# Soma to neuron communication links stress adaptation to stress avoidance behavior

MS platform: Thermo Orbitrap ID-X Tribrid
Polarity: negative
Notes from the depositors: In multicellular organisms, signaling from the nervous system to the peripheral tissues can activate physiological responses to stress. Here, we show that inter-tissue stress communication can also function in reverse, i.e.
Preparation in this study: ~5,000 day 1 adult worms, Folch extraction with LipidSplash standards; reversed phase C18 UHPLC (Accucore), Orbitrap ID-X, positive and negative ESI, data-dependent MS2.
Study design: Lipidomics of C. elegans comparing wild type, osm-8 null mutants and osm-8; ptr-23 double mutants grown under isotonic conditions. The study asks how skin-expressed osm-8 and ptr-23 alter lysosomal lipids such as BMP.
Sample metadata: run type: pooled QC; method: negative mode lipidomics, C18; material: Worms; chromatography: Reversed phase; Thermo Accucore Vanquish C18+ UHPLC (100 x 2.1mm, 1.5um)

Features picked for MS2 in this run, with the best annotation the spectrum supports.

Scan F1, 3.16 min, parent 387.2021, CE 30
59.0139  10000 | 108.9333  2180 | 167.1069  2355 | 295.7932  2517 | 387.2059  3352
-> Composition C19H31O8-; not identified further.
Annotated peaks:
387.2059 precursor
167.1069 C10H15O2-
59.0139 C2H3O2-

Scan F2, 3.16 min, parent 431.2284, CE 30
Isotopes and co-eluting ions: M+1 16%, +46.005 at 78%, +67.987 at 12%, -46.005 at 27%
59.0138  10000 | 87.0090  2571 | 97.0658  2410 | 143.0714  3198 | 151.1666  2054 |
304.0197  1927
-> Best ion formula, uncertain: C21H35O9-.
Annotated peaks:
143.0714 C7H11O3-
97.0658 C6H9O-
87.0090 C3H3O3-
59.0138 C2H3O2-

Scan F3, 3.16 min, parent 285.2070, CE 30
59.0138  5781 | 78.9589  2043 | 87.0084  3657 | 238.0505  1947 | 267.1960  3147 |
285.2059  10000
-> Composition C16H29O4-; not identified further.
Annotated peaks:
285.2059 precursor
267.1960 C16H27O3-
87.0084 C3H3O3-
59.0138 C2H3O2-

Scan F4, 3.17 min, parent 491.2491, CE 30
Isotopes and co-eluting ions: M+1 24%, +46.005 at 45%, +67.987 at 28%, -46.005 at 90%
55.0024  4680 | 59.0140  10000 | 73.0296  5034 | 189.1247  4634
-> Composition C23H39O11-; not identified further.
Annotated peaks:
73.0296 C3H5O2-
59.0140 C2H3O2-

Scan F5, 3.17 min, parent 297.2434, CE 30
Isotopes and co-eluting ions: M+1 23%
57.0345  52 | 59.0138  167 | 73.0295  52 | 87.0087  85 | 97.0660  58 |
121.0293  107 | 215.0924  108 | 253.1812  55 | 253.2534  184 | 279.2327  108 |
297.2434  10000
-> Composition C18H33O3-; not identified further.
Annotated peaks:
297.2434 precursor
279.2327 C18H31O2-
253.2534 C17H33O-
253.1812 C15H25O3-
97.0660 C6H9O-
87.0087 C3H3O3-
73.0295 C3H5O2-
59.0138 C2H3O2-
57.0345 C3H5O-
